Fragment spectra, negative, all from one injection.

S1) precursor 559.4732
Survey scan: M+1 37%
'89.0690','20';'110.9342','22';'174.9570','23';'279.2321','100' "C18H31O2-"
Assignment: Ion formula C36H63O4-; adduct and structure open. (p = 0.94). Retention 3.4 min. CE 25.

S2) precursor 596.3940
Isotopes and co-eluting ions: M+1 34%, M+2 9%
'224.0688','7' "C7H15NO5P-";'229.0006','5';'301.2138','2';'311.2957','82' "C20H39O2-";'398.9415','2';'466.3098','3';'536.2745','2';'536.3722','100' "C27H55NO7P-";'536.4662','4'
Assignment: Level 3: LPC 20:0 | C28H58NO7P | [M+HCOO]-. Retention 4.0 min. CE 25.

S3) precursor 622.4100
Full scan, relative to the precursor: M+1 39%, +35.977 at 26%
'110.9458','22';'186.0856','21';'301.2049','36' "C19H27NO2-•";'327.4060','21';'337.3105','88' "C22H41O2-";'397.7386','21';'440.6524','20';'494.7377','26';'562.3885','100' "C29H57NO7P-"
Assignment: lysophosphatidylcholine; LPC 22:1; C30H60NO7P; [M+HCOO]-. Retention 4.1 min. CE 25.

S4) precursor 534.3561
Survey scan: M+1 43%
'78.0615','2';'196.0374','9' "C5H11NO5P-";'214.0477','2';'229.2379','3';'337.3113','100' "C22H41O2-";'337.3460','2';'374.9624','2';'466.3058','11';'534.3572','58' "C27H53NO7P- precursor"
Assignment: lysophosphatidylethanolamine; LPE 22:1; C27H54NO7P; [M-H]-. Retention 4.3 min. CE 25.

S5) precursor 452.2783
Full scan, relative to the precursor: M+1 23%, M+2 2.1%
'112.9846','7';'196.0374','9' "C5H11NO5P-";'255.2327','100' "C16H31O2-";'452.2751','37' "C21H43NO7P- precursor"
Assignment: [M-H]- of LPE 16:0, C21H44NO7P (rule-based lipid annotation). Branching and the place of the chain on the backbone are not determined. Retention 4.4 min. CE 25.

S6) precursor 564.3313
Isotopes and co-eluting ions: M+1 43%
'110.9787','6';'118.9236','7';'279.2324','100' "C18H31O2-";'301.2303','39';'381.3876','7';'456.1790','7';'504.3112','56'
Assignment: Level 3: LPC 18:2 | C26H50NO7P | [M+HCOO]-. Retention 4.4 min. CE 25.

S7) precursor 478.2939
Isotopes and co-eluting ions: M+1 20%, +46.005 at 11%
'196.0369','10' "C5H11NO5P-";'281.2484','100' "C18H33O2-";'281.2853','2';'478.2921','41' "C23H45NO7P- precursor"
Assignment: Lipid: LPE 18:1 (C23H46NO7P, [M-H]-). Retention 4.5 min. CE 25.

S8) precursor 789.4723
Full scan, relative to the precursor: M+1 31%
'78.8847','13';'115.9192','16';'205.7643','12';'251.2016','100' "C16H27O2-";'283.2427','23' "C21H31-";'301.2102','32';'301.2450','18';'327.2320','34' "C22H31O2-";'368.0550','13';'501.1876','12';'789.4735','49' "C44H70O10P- precursor"
Assignment: Likely formula C44H71O10P ([M-H]-, ion C44H70O10P-). (p = 0.94). Retention 4.8 min. CE 25.

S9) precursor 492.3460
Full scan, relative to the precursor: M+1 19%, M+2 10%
'78.9577','2';'123.0836','1';'123.0932','1';'140.0107','5';'196.0374','15' "C5H11NO5P-";'222.0046','1';'295.2999','3' "C20H39O-";'410.1269','1';'431.2921','3' "C23H44O5P-";'449.2995','1';'492.3459','100' "C25H51NO6P- precursor"
Assignment: Ion formula C25H51NO6P-; adduct and structure open. (p = 0.98). Retention 4.9 min. CE 25.

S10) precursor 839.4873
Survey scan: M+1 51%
'110.9510','5';'115.9196','4';'152.9953','7' "C3H6O5P-";'170.1823','3';'203.1794','4';'229.1940','5';'257.2272','17' "C19H29-";'283.2434','28' "C21H31-";'301.2166','100' "C20H29O2-";'327.2328','77' "C22H31O2-";'529.2556','3';'629.5618','3';'766.3234','3';'839.4867','52' "C48H72O10P- precursor"
Assignment: PG 20:5_22:6, C48H73O10P, [M-H]-; phosphatidylglycerol (or its isomer BMP) by its class-specific fragments. Chain lengths come from the fragments; sn-positions and double-bond positions are open. Retention 5.1 min. CE 25.

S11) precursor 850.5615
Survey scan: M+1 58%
'77.1057','26';'255.2325','46' "C16H31O2-";'301.2029','37';'301.2364','69';'327.2318','100' "C22H31O2-";'635.5801','33';'790.5348','98'
Assignment: Head-group and chain ions give phosphatidylcholine: PC 16:0_22:6, C46H80NO8P, [M+HCOO]-. Retention 5.4 min. CE 25.

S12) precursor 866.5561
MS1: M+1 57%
'110.9307','6';'168.0417','7';'229.2388','7';'255.2332','38' "C16H31O2-";'281.2271','10' "C21H29-";'299.2366','10';'312.2252','5';'325.2178','8' "C22H29O2-";'343.2266','42' "C22H31O3-";'380.7575','5';'386.1828','6' "C18H28NO8-";'409.7962','6';'480.3075','10' "C27H44O7-•";'806.5347','100' "C45H77NO9P-"
Assignment: [M+HCOO]- of PC 38:6;O, C46H80NO9P. (p = 0.94). Retention 5.4 min. CE 25.

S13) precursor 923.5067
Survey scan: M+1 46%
'78.9577','12';'152.9949','100' "C3H6O5P-";'171.0058','6' "C3H8O6P-";'226.7371','6';'226.7621','4';'279.2320','9' "C18H31O2-";'283.2432','4';'301.2150','3';'327.2320','13';'370.0300','3';'433.2359','64' "C21H38O7P-";'489.2624','7' "C24H42O8P-";'507.2774','4';'569.2266','4';'865.5057','11';'923.5062','50' "C45H81O15P2- precursor"
Assignment: [M-H]- of C45H82O15P2. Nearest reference: *OCC(O)COP(=O)(O)OCC(O)COP(=O)(O)OCC(O)CO* with * = 2 chains, 36:4 in total; the fit is partial. Retention 5.5 min. CE 25.

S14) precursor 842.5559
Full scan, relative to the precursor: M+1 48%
'153.8750','8';'166.8365','8';'168.0430','8' "C4H11NO4P-";'200.7763','8';'207.1365','7';'219.1396','13' "C14H19O2-";'228.0085','12';'255.2332','32' "C16H31O2-";'279.2323','8' "C18H31O2-";'295.2266','9';'301.2121','20';'303.2350','9';'304.3797','8';'319.2284','42' "C20H31O3-";'480.3127','10';'782.5341','100' "C43H77NO9P-";'842.5444','9'
Assignment: [M+HCOO]- of PC 36:4;O, C44H80NO9P. (p = 0.91). Retention 5.7 min. CE 25.

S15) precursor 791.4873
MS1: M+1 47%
'152.9950','5' "C3H6O5P-";'229.1944','3';'229.8766','2';'251.2020','4';'253.2170','100' "C16H29O2-";'253.2476','4';'277.2180','9' "C18H29O2-";'279.2335','16' "C18H31O2-";'283.2419','16';'301.2162','12' "C20H29O2-";'303.2323','9' "C20H31O2-";'327.2327','45' "C22H31O2-";'329.2495','3';'791.4864','61' "C44H72O10P- precursor"
Assignment: phosphatidylglycerol (or its isomer BMP); PG 16:1_22:6; C44H73O10P; [M-H]-. Retention 5.8 min. CE 25.

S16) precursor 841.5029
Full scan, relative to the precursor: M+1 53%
'152.9948','4';'229.1961','3';'259.2430','7' "C19H31-";'283.2430','21' "C21H31-";'301.2158','2';'303.2327','100' "C20H31O2-";'327.2327','54' "C22H31O2-";'329.2494','2';'841.5034','37' "C48H74O10P- precursor"
Assignment: Head-group and chain ions give phosphatidylglycerol (or its isomer BMP): PG 20:4_22:6, C48H75O10P, [M-H]-. Double-bond positions are not determined. Retention 5.9 min. CE 25.

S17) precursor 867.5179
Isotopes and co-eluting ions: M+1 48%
'152.9948','4';'229.1965','4' "C17H25-";'283.2428','28' "C21H31-";'285.2583','6' "C21H33-";'327.2328','68' "C22H31O2-";'328.2358','4';'329.2483','100' "C22H33O2-";'867.5176','50' "C50H76O10P- precursor"
Assignment: PG 22:5_22:6, C50H77O10P, [M-H]-; phosphatidylglycerol (or its isomer BMP) by its class-specific fragments. Retention 5.9 min. CE 25.

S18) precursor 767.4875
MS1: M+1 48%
'152.9950','3';'226.7822','3';'277.2172','94' "C18H29O2-";'277.2531','2';'279.2328','100' "C18H31O2-";'301.2093','2';'767.4868','50' "C42H72O10P- precursor"
Assignment: PG 18:2_18:3, C42H73O10P, [M-H]-; phosphatidylglycerol (or its isomer BMP) by its class-specific fragments. Retention 5.9 min. CE 25.

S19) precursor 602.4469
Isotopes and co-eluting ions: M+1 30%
'336.2210','9' "C16H34NO4S-";'350.2370','97' "C17H36NO4S-";'602.4464','100' "C33H64NO6S- precursor"
Assignment: Likely formula C33H65NO6S ([M-H]-, ion C33H64NO6S-). (p = 0.93). Retention 5.9 min. CE 25.

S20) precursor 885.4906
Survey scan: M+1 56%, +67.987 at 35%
'152.9949','3';'229.1961','3';'279.2329','100' "C18H31O2-";'283.2430','20' "C21H31-";'327.2329','62' "C22H31O2-";'817.5034','92' "C46H74O10P-"
Assignment: Tentative composition C47H75NaO12P-. Retention 6.0 min. CE 25.

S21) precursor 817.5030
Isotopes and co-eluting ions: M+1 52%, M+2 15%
'152.9946','3';'229.1957','3';'279.2327','100' "C18H31O2-";'283.2430','19' "C21H31-";'327.2327','51' "C22H31O2-";'817.5029','42' "C46H74O10P- precursor"
Assignment: PG 18:2_22:6, C46H75O10P, [M-H]-; phosphatidylglycerol (or its isomer BMP) by its class-specific fragments. Co-elutes with S20, which gives this ion as a fragment: possibly formed in the source. Retention 6.0 min. CE 25.

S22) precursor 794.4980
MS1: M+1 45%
'83.0486','7';'140.0104','13' "C6H4O4-•";'151.1115','19';'196.0370','8' "C5H11NO5P-";'230.8907','7';'255.2325','100' "C16H31O2-";'278.0278','8' "C5H13NO10P-";'279.2329','19' "C18H31O2-";'297.2224','24' "C21H29O-";'301.2076','8';'303.2326','14' "C20H31O2-";'304.2377','14';'341.2119','34' "C22H29O3-";'452.2791','20';'562.1213','7';'630.1934','8';'699.9864','8';'794.5052','38' "C43H73NO10P- precursor"
Assignment: [M-H]- of PE 38:6;O2, C43H74NO10P. (p = 0.91). Retention 6.0 min. CE 25.

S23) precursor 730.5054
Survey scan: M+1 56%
'76.8931','8';'144.8997','9';'171.1025','10' "C9H15O3-";'255.2331','48' "C16H31O2-";'255.2585','7';'277.2169','11' "C18H29O2-";'295.2280','100' "C18H31O3-";'420.0882','9';'452.2779','10' "C21H43NO7P-";'560.4806','9' "C32H67NO4P-";'730.5015','66' "C39H73NO9P- precursor"
Assignment: [M-H]- of PE 34:2;O, C39H74NO9P. (p = 0.97). Retention 6.1 min. CE 25.

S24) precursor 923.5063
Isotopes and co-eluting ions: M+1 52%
'78.9580','16' "O3P-";'86.0072','3';'106.0135','3';'110.9527','3';'152.9949','100' "C3H6O5P-";'153.8183','3';'171.0061','5' "C3H8O6P-";'269.9265','3';'279.2315','14';'301.2346','7';'433.2357','73' "C21H38O7P-";'489.2599','6';'507.2696','4' "C38H35O-";'569.2279','4';'923.5076','44' "C45H81O15P2- precursor"
Assignment: Lipid *OCC(O)COP(=O)(O)OCC(O)COP(=O)(O)OCC(O)CO* with * = 2 chains, 36:4 in total (C45H82O15P2, [M-H]-), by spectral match. Retention 6.1 min. CE 25.

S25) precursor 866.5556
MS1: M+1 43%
'110.9435','5';'144.9024','6';'196.2228','5';'221.2019','5';'241.1965','7' "C18H25-";'255.2329','47' "C16H31O2-";'281.2260','10';'283.2417','8';'284.2476','7';'299.2372','8' "C21H31O-";'301.2256','21';'327.2321','25' "C22H31O2-";'328.2369','20';'343.2282','39' "C22H31O3-";'401.4174','6';'480.3076','14' "C27H44O7-•";'483.0051','6';'806.5347','100' "C45H77NO9P-"
Assignment: [M+HCOO]- of PC 38:6;O, C46H80NO9P. (p = 0.92). Retention 6.1 min. CE 25.

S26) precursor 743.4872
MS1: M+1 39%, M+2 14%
'160.9040','2';'253.2171','93' "C16H29O2-";'279.2329','100' "C18H31O2-";'301.2011','2';'301.2335','3';'739.5417','2';'743.4867','50' "C40H72O10P- precursor"
Assignment: Likely formula C40H73O10P ([M-H]-, ion C40H72O10P-). (p = 1.00). Retention 6.2 min. CE 25.

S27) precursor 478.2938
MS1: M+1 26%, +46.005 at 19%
'110.9409','6';'190.0428','6';'196.0373','11' "C5H11NO5P-";'281.2482','100' "C18H33O2-";'301.2144','14';'301.2493','6';'478.2914','42' "C23H45NO7P- precursor"
Assignment: [M-H]- of LPE 18:1, C23H46NO7P (rule-based lipid annotation). Retention 6.2 min. CE 25.

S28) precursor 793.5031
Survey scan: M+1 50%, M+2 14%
'152.9949','3';'259.2429','6' "C19H31-";'279.2328','100' "C18H31O2-";'303.2327','94' "C20H31O2-";'793.5025','45' "C44H74O10P- precursor"
Assignment: Head-group and chain ions give phosphatidylglycerol (or its isomer BMP): PG 18:2_20:4, C44H75O10P, [M-H]-. Retention 6.3 min. CE 25.

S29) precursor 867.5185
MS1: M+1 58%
'152.9948','6' "C3H6O5P-";'229.1963','4' "C17H25-";'231.2105','4';'255.2334','3';'283.2428','29' "C21H31-";'285.2587','20' "C21H33-";'327.2327','70' "C22H31O2-";'329.2483','100' "C22H33O2-";'343.2272','2';'807.5372','11';'867.5181','53' "C50H76O10P- precursor"
Assignment: Level 3: PG 22:5_22:6 | C50H77O10P | [M-H]-. Retention 6.4 min. CE 25.

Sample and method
Source: Mus musculus
MS platform: Thermo Q Exactive Plus Orbitrap
Preparation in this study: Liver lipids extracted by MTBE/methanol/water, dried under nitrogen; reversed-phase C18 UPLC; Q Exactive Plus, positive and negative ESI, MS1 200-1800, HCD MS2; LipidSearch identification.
Sample: material: liver; time: 3 h NAC; treatment: 24 h fasting then N-acetylcysteine; genotype: wild type; method: negative mode, reversed phase C18
Data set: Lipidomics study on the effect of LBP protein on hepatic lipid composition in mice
